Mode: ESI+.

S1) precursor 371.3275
**33-100%** 268.2627 [C17H34NO+]
**8-33%** 269.2645; 371.3274 [C21H43N2O3+ (precursor)]
Identity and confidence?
The ion is C21H43N2O3+. RT = 241 s

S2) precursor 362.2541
**33-100%** 326.2338 [C18H32NO4+ (loss of 2 H2O)]
**8-33%** 109.0971; 163.0748 [C10H11O2+]; 233.1902 [C16H25O+]; 251.2001 [C16H27O2+]; 269.2097 [C16H29O3+ (loss of C2H7NO3)]; 308.2200 [C18H30NO3+ (loss of 3 H2O)]; 327.2385
**0-8%** 76.0337; 81.0645; 125.0897; 155.0966; 164.0783; 171.1044; 191.1797; 200.0845; 215.1766 [C16H23+]; 216.1355; 232.0720; 249.1394; 252.1980; 268.1880 [C15H26NO3+ (loss of C3H10O3)]; 280.2279 [C17H30NO2+ (loss of CH6O4)]; 282.1747; 291.1884; 309.2209; 328.2438; 344.2437 [C18H34NO5+ (loss of H2O)]
Annotation?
Likely formula C18H35NO6 ([M+H]+, ion C18H36NO6+). Class: Carboxylic acids and derivatives. RT = 171 s.
Candidates for C18H35NO6 [M+H]+, with the chance of each: 0.17 O=C(O)CNC(=O)CCCCCCCC(O)C(O)CCCCCCO (in silico); 0.83 other

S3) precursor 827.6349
**33-100%** 414.3215 [C23H44NO5+]
**8-33%** 130.0462; 148.0569; 415.3234; 823.5784; 824.5744
**0-8%** 267.2702; 416.3268
Identity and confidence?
The ion is C46H87N2O10+. Class: Carboxylic acids and derivatives. RT = 307 s

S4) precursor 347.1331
**33-100%** 185.0790 [C9H13O4+]
**8-33%** 153.0517
**0-8%** 154.0597; 186.0719
Annotation?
Likely formula C15H22O9 ([M+H]+, ion C15H23O9+). RT = 135 s.
Candidates for C15H22O9 [M+H]+, with the chance of each: 0.19 COc1cc(COC2OC(CO)C(O)C(O)C2O)cc(OC)c1O; 0.81 other

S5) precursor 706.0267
**33-100%** 365.1374
**8-33%** 108.0815; 117.0874; 175.1312 [C9H19O3+]; 233.1729; 366.1402
**0-8%** 87.0375; 95.0749; 115.0672 [C5H8FN2+]; 115.1180; 137.1025; 157.1221 [C9H17O2+]; 173.1505; 194.1085; 195.1342 [C7H19N2O4+]; 203.1623; 213.1153; 262.1958; 283.2650; 291.2156; 309.2834; 319.6747; 337.1056; 349.2585; 453.8220; 678.9901; 702.5355
What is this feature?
Formula C20H22BrF2N5O16 ([M+H]+), rings plus double bonds: 11. No structure assigned. RT = 420 s

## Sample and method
Species: Homo sapiens
Mass spectrometer: maXis
Clinical group: healthy
Material: skin
Title: DrugMetabolism
Keywords: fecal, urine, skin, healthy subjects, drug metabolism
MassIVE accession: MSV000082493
